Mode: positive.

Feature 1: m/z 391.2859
355.2648 100 C24H35O2+
356.2697 24
131.0866 14 C10H11+
213.1650 13 C16H21+
145.1028 11 C11H13+
373.2728 11
159.1171 10 C12H15+
337.2518 9
105.0706 8 C8H9+
81.0694 8 C6H9+
What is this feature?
The ion is C24H39O4+. Likely class: Steroids and steroid derivatives. Estimated probability 1.00. tR 4.0 min.

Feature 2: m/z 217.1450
125.0968 100 C8H13O+
217.1454 82 precursor
171.1397 42 C10H19O2+
97.1022 40 C7H13+
153.0925 38 C9H13O2+
199.1336 31 C11H19O3+
171.1039 23
135.0806 14 C9H11O+
107.0862 10 C8H11+
83.0847 10
Best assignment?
The ion is C11H21O4+. Estimated probability 1.00. tR 3.7 min.

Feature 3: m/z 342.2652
342.2658 100 precursor
85.0287 64 C4H5O2+
240.2334 29 C15H30NO+
283.1926 16 C16H27O4+
144.1026 5 C7H14NO2+
181.1592 5 C12H21O+
163.1497 4 C12H19+
121.1016 3 C9H13+
95.0852 3 C7H11+
163.0744 3
Best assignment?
[M+H]+ of CAR 12:1, C19H35NO4 (rule-based lipid annotation). tR 3.9 min.

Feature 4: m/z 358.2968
358.2976 100 precursor
85.0287 51 C4H5O2+
299.2240 18 C17H31O4+
197.1917 5 C13H25O+
144.1035 3 C7H14NO2+
300.2295 3
163.0748 3
86.0309 3
153.0950 3
356.3538 3
Best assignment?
Lipid: CAR 13:0 (C20H39NO4, [M+H]+). The spectrum gives chain length, not branching or attachment site. tR 4.4 min.

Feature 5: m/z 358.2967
358.2977 100 precursor
85.0287 50 C4H5O2+
299.2235 16 C17H31O4+
257.1505 5
300.2256 4
197.1911 3 C13H25O+
86.0322 3
144.1021 2 C7H14NO2+
112.0770 2
155.1099 2
What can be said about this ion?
CAR 13:0, C20H39NO4, [M+H]+; acylcarnitine by its class-specific fragments. tR 4.4 min.

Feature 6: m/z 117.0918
117.0926 100 precursor
89.0604 66 C4H9O2+
75.0444 20 C3H7O2+
87.0432 18
107.0713 11
81.0700 5 C6H9+
91.0562 4
91.9926 3
83.0507 2
97.0655 2
What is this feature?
Likely formula C6H12O2 ([M+H]+, ion C6H13O2+). Estimated probability 0.99. tR 3.3 min.
Structure candidates for C6H12O2 [M+H]+, most likely first: 37% hexanoate, CCCCCC(=O)O; 7% 4-Methylvaleric acid, CC(C)CCC(=O)O; 4% 2-Methylvaleric Acid, CCCC(C)C(=O)O; 3% 2,2-dimethylbutyric acid, CCC(C)(C)C(=O)O; 3% 2-ethylbutyric acid, CCC(CC)C(=O)O; 46% none of these

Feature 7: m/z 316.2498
316.2506 100 precursor
85.0287 73 C4H5O2+
257.1771 19 C14H25O4+
155.1441 5 C10H19O+
86.0314 4
144.1040 3
149.0610 2
258.1791 2
What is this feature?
acylcarnitine; CAR 10:0; C17H33NO4; [M+H]+. tR 3.7 min.

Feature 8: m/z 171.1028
97.1016 100 C7H13+
125.0970 65 C8H13O+
83.0857 45 C6H11+
107.0867 19 C8H11+
81.0694 9 C6H9+
83.0489 9 C5H7O+
79.0546 6 C6H7+
126.1000 6
98.1050 5
135.0816 3
Best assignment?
The ion is C9H15O3+. Estimated probability 1.00. tR 3.0 min.

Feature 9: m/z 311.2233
125.0975 100 C8H13O+
193.1611 76
123.0822 54 C8H11O+
211.1700 49 C13H23O2+
155.1074 45 C9H15O2+
275.2025 41 C18H27O2+
149.0951 38
127.1124 34 C8H15O+
137.0974 33 C9H13O+
95.0840 31
What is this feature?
The ion is C18H31O4+. Estimated probability 1.00. tR 3.4 min.

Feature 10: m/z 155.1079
109.1017 100 C8H13+
113.9648 19
79.0546 15 C6H7+
81.0703 14 C6H9+
137.0984 12
92.0528 9
83.0870 8 C6H11+
141.0358 7
110.0678 6
95.0496 6 C6H7O+
Identity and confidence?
The ion is C9H15O2+. Estimated probability 1.00. tR 3.2 min.
Structure candidates for C9H14O2 [M+H]+, most likely first: 7% CC1=C(O)C(=O)CC(C)(C)C1; 3% 4,4,5-trimethyl-2,3-dihydropyran-2-carbaldehyde, CC1=COC(C=O)CC1(C)C; 90% none of these

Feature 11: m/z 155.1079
109.1020 100 C8H13+
137.0972 22 C9H13O+
155.1079 20 precursor
95.0857 11 C7H11+
110.1044 8
81.0333 7 C5H5O+
95.0492 6 C6H7O+
81.0689 4
99.0439 3
138.1004 3
Annotation?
The ion is C9H15O2+. Estimated probability 1.00. tR 3.8 min.

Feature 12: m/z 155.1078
155.1078 100 precursor
95.0862 91 C7H11+
109.1021 66 C8H13+
137.0966 53 C9H13O+
119.0870 25 C9H11+
127.1131 18 C8H15O+
113.0611 17 C6H9O2+
85.0292 15 C4H5O2+
99.0815 15 C6H11O+
93.0697 15 C7H9+
Which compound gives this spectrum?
The ion is C9H15O2+. Estimated probability 1.00. tR 3.3 min.

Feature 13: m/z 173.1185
95.0854 100 C7H11+
113.0970 40 C7H13O+
137.0961 23 C9H13O+
109.1015 15 C8H13+
93.0695 10 C7H9+
119.0859 10 C9H11+
155.1070 6 C9H15O2+
96.0889 6
81.0708 5 C6H9+
139.0533 4
Which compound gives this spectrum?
Likely formula C9H16O3 ([M+H]+, ion C9H17O3+). Estimated probability 0.88. tR 3.3 min.

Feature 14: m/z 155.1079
95.0861 100 C7H11+
155.1075 91 precursor
109.1018 58 C8H13+
85.0288 34 C4H5O2+
137.0961 31 C9H13O+
99.0807 25 C6H11O+
93.0711 22 C7H9+
119.0857 18 C9H11+
127.1119 15 C8H15O+
113.0602 11 C6H9O2+
Annotation?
The ion is C9H15O2+. Estimated probability 1.00. tR 3.4 min.

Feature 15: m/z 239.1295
163.0767 100 C10H11O2+
105.0341 57 C7H5O+
164.0798 10
106.0371 4
77.0387 3
117.0914 2
123.0446 1
95.0494 1
What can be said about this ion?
Likely formula C13H18O4 ([M+H]+, ion C13H19O4+). Estimated probability 0.96. tR 3.6 min.

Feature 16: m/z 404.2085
105.0704 100 C8H9+
121.0652 53 C8H9O+
147.0663 19 C6H11O4+
93.0696 13 C7H9+
267.1266 11 C17H17NO2+•
387.1792 8
129.0546 8 C6H9O3+
106.0743 7
83.0493 5 C5H7O+
111.0454 5 C6H7O2+
Annotation?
Likely formula C22H26O6 ([M+NH4]+, ion C22H30NO6+). Estimated probability 0.94. tR 4.1 min.
Structure candidates for C22H26O6 [M+NH4]+, most likely first: 47% Cc1ccc(C2OC3COC(c4ccc(C)cc4)OC3C(C(O)CO)O2)cc1; 9% Cc1ccc(C2OCC(C(O)C(O)C3COC(c4ccc(C)cc4)O3)O2)cc1; 4% Cc1ccccc1C1OC2COC(c3ccccc3C)OC2C(C(O)CO)O1; 3% Cc1ccc(C2OCC(C3OC(c4ccc(C)cc4)OC3C(O)CO)O2)cc1; 37% none of these

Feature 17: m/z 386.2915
386.2919 100 precursor
95.0864 10 C7H11+
183.1761 10 C12H23O+
105.0702 9 C8H9+
109.1012 7 C8H13+
81.0708 4 C6H9+
85.0283 4 C4H5O2+
327.2190 4 C18H31O5+
83.0862 3 C6H11+
144.1035 3 C7H14NO2+
Which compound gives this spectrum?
Lipid: CAR 14:1;O (C21H39NO5, [M+H]+). tR 4.0 min.

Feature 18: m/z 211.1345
149.0608 100 C9H9O2+
211.1353 51 precursor
105.0341 27 C7H5O+
81.0335 20 C5H5O+
135.1193 19
150.0661 16
107.0847 14
175.1171 13
95.0862 12 C7H11+
84.9611 11
Best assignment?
The ion is C12H19O3+. Estimated probability 0.97. tR 3.8 min.

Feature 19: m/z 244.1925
198.1869 100 C12H24NO+
244.1918 33 precursor
199.1908 13
86.0974 8 C5H12N+
142.1230 8 C8H16NO+
156.1387 7 C9H18NO+
95.0859 5 C7H11+
209.1190 3
149.0993 3
107.0845 3
Which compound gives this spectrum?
Likely formula C13H25NO3 ([M+H]+, ion C13H26NO3+). Likely class: Carboxylic acids and derivatives. Estimated probability 0.95. tR 3.0 min.

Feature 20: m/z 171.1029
101.0238 100 C4H5O3+
171.1031 95 precursor
99.0435 90
107.0872 88 C8H11+
125.0975 75 C8H13O+
111.0435 69
79.0547 50 C6H7+
97.1019 47 C7H13+
85.0646 37 C5H9O+
81.0704 26 C6H9+
What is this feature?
Likely formula C9H14O3 ([M+H]+, ion C9H15O3+). Estimated probability 0.92. tR 3.6 min.

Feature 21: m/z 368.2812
368.2807 100 precursor
85.0288 85 C4H5O2+
81.0674 10
93.0686 9
144.1034 8 C7H14NO2+
86.0339 7
95.0871 7
133.1048 7
111.1165 7
189.1652 6 C14H21+
What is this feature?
The ion is C21H38NO4+. Estimated probability 0.98. tR 4.2 min.

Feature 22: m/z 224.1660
134.0969 100 C9H12N+
143.1077 86 C8H15O2+
206.1563 43
125.0976 26 C8H13O+
224.1657 19 precursor
188.1444 15 C13H18N+
118.0668 9 C8H8N+
135.0997 9
146.0979 8 C10H12N+
144.1120 7
Best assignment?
Likely formula C13H21NO2 ([M+H]+, ion C13H22NO2+). Estimated probability 0.95. tR 3.6 min.

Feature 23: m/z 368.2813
368.2822 100 precursor
85.0287 45 C4H5O2+
189.1662 5
81.0704 4 C6H9+
144.1036 3 C7H14NO2+
207.1761 3 C14H23O+
309.2075 3 C18H29O4+
95.0861 2 C7H11+
86.0323 2
107.0864 2
Identity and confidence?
acylcarnitine; CAR 14:2; C21H37NO4; [M+H]+. tR 4.2 min.

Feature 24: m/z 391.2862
355.2654 100 C24H35O2+
356.2691 20
373.2757 13 C24H37O3+
213.1648 12 C16H21+
133.1026 11 C10H13+
119.0856 9 C9H11+
159.1188 9
147.1176 9 C11H15+
145.1024 9 C11H13+
161.1336 8 C12H17+
What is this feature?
[M+H-H2O]+ of cholic acid (C24H40O5); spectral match. CC(CCC(=O)O)C1CCC2C3C(O)CC4CC(O)CCC4(C)C3CC(O)C12C Could also be 1beta,3alpha,7alpha-Trihydroxy-5beta-cholan-24-oic Acid (CC(CCC(=O)O)C1CCC2C3C(O)CC4CC(O)CC(O)C4(C)C3CCC12C). tR 3.9 min.

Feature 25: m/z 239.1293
163.0768 100 C10H11O2+
105.0340 75 C7H5O+
164.0803 11
106.0373 6
77.0387 4
95.0491 1
What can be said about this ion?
Likely formula C13H18O4 ([M+H]+, ion C13H19O4+). Estimated probability 1.00. tR 3.5 min.
Structure candidates for C13H18O4 [M+H]+, most likely first: 30% 1-(2-hydroxypropoxy)propan-2-yl benzoate, CC(O)COCC(C)OC(=O)c1ccccc1; 12% 3-(3-hydroxypropoxy)propyl benzoate, O=C(OCCCOCCCO)c1ccccc1; 6% 2-(2-hydroxypropoxy)propyl benzoate, CC(O)COC(C)COC(=O)c1ccccc1; 6% 1-(1-hydroxypropan-2-yloxy)propan-2-yl benzoate, CC(CO)OCC(C)OC(=O)c1ccccc1; 3% 2-(1-hydroxypropan-2-yloxy)propyl benzoate, CC(CO)OC(C)COC(=O)c1ccccc1; 43% none of these

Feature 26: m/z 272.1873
272.1874 100 precursor
228.1608 73 C12H22NO3+
229.1646 13
172.1357 10
210.1495 10 C12H20NO2+
254.1771 7 C14H24NO3+
182.1558 5 C11H20NO+
236.1661 4 C14H22NO2+
100.0761 4 C5H10NO+
200.1653 3 C11H22NO2+
Annotation?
Tentative composition C14H26NO4+. Estimated probability 0.86. tR 3.1 min.

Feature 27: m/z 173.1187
155.1075 100 C9H15O2+
95.0868 20 C7H11+
137.0973 14 C9H13O+
109.1015 13 C8H13+
119.0858 7
85.0284 6
127.1136 6
156.1108 6
93.0712 5 C7H9+
113.0605 4
What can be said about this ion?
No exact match. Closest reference: delta-Decalactone, CCCCCC1CCCC(=O)O1 ([M+H]+ 171.1380), shifted by +1.9793 (+O -CH2). So [M+H]+ of C9H16O3. The scaffold is a hypothesis. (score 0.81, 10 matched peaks). tR 3.4 min.

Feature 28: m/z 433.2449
227.1296 100 C12H19O4+
415.2350 69 C21H35O8+
245.1403 55 C12H21O5+
397.2242 28 C21H33O7+
125.0969 24 C8H13O+
189.1137 23 C9H17O4+
171.1031 18 C9H15O3+
97.1017 16 C7H13+
416.2380 12
228.1327 12
What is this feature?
Tentative composition C21H37O9+. tR 3.7 min.

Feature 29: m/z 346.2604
311.2236 100 C18H31O4+
211.1707 84 C13H23O2+
293.2122 77 C18H29O3+
127.1136 34
275.2017 31 C18H27O2+
155.1069 30 C9H15O2+
125.0976 29 C8H13O+
123.0804 27 C8H11O+
312.2296 20
193.1584 20
What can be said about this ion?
Likely formula C18H32O5 ([M+NH4]+, ion C18H36NO5+). Estimated probability 0.94. tR 3.4 min.

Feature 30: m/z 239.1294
163.0764 100 C10H11O2+
105.0340 84 C7H5O+
164.0797 12
196.1360 6
106.0377 5
77.0390 3
95.0504 3
94.0645 2
138.0588 1
171.0336 1
Which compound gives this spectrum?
Likely formula C13H18O4 ([M+H]+, ion C13H19O4+). Estimated probability 0.99. tR 3.5 min.
Structure candidates for C13H18O4 [M+H]+, most likely first: 30% 1-(2-hydroxypropoxy)propan-2-yl benzoate, CC(O)COCC(C)OC(=O)c1ccccc1; 12% 3-(3-hydroxypropoxy)propyl benzoate, O=C(OCCCOCCCO)c1ccccc1; 6% 2-(2-hydroxypropoxy)propyl benzoate, CC(O)COC(C)COC(=O)c1ccccc1; 6% 1-(1-hydroxypropan-2-yloxy)propan-2-yl benzoate, CC(CO)OCC(C)OC(=O)c1ccccc1; 3% 2-(1-hydroxypropan-2-yloxy)propyl benzoate, CC(CO)OC(C)COC(=O)c1ccccc1; 43% none of these

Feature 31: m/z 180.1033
180.1030 100 precursor
134.0974 31 C9H12N+
162.0929 29 C10H12NO+
120.0819 6 C8H10N+
99.0449 6 C5H7O2+
121.0903 6 C8H11N+•
147.0697 4 C9H9NO+•
119.0736 4 C8H9N+•
106.0663 3 C7H8N+
117.0702 3 C9H9+
Identity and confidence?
Likely formula C10H13NO2 ([M+H]+, ion C10H14NO2+). Estimated probability 0.83. tR 3.2 min.

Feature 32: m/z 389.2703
353.2495 100 C24H33O2+
371.2610 45 C24H35O3+
335.2392 44 C24H31O+
389.2682 27 precursor
271.1732 24
354.2545 16
317.2275 15 C24H29+
245.1591 14
372.2639 14
336.2428 14
Best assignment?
The ion is C24H37O4+. Estimated probability 1.00. tR 3.7 min.

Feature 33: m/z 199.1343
125.0969 100 C8H13O+
97.1006 52
83.0859 46 C6H11+
107.0853 41 C8H11+
135.0799 26
153.0944 21
168.1386 17
136.0877 14
81.0693 13
199.1339 11 precursor
Identity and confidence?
The ion is C11H19O3+. Estimated probability 0.98. tR 3.7 min.

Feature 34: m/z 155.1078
155.1081 100 precursor
95.0855 96 C7H11+
137.0968 84 C9H13O+
109.1016 47 C8H13+
119.0862 28 C9H11+
93.0709 21 C7H9+
85.0289 15 C4H5O2+
99.0437 13 C5H7O2+
113.0584 12
95.0487 10
Identity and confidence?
The ion is C9H15O2+. Estimated probability 1.00. tR 3.3 min.

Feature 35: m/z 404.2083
105.0704 100 C8H9+
121.0657 45 C8H9O+
267.1241 11 C14H19O5+
129.0562 11 C6H9O3+
147.0655 9 C6H11O4+
106.0713 7
111.0452 7 C6H7O2+
387.1844 6 C22H27O6+
93.0710 5 C7H9+
388.1887 4
What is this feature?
Likely formula C22H26O6 ([M+NH4]+, ion C22H30NO6+). Estimated probability 0.93. tR 4.1 min.
Structure candidates for C22H26O6 [M+NH4]+, most likely first: 47% Cc1ccc(C2OC3COC(c4ccc(C)cc4)OC3C(C(O)CO)O2)cc1; 9% Cc1ccc(C2OCC(C(O)C(O)C3COC(c4ccc(C)cc4)O3)O2)cc1; 4% Cc1ccccc1C1OC2COC(c3ccccc3C)OC2C(C(O)CO)O1; 3% Cc1ccc(C2OCC(C3OC(c4ccc(C)cc4)OC3C(O)CO)O2)cc1; 37% none of these

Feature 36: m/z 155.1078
95.0859 100 C7H11+
155.1081 93 precursor
109.1021 68 C8H13+
137.0975 40 C9H13O+
85.0291 21 C4H5O2+
119.0862 19 C9H11+
93.0697 19 C7H9+
99.0804 13 C6H11O+
113.0607 13 C6H9O2+
127.1136 12
Identity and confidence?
The ion is C9H15O2+. Estimated probability 1.00. tR 3.3 min.

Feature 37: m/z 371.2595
353.2478 100 C24H33O2+
371.2601 68 precursor
335.2390 26 C24H31O+
223.2192 21
354.2531 21
211.1499 18 C16H19+
157.1032 18
159.1193 18
369.2733 16
317.2294 14 C24H29+
Best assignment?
The ion is C24H35O3+. Estimated probability 1.00. tR 3.4 min.

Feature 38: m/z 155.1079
109.1021 100 C8H13+
137.0972 25 C9H13O+
155.1077 20 precursor
95.0868 8 C7H11+
110.1060 7
95.0501 7 C6H7O+
81.0336 4
81.0707 3
99.0455 2
138.1003 2
What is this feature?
The ion is C9H15O2+. Estimated probability 1.00. tR 3.8 min.

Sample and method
Organism or sample type: Homo sapiens
Mass spectrometer: maXis
Material: stool
Treatment: antibiotic use: Never
Extract: 90% ethanol
Clinical group: rotavirus vaccine responder
Cesarean delivery: No
Study: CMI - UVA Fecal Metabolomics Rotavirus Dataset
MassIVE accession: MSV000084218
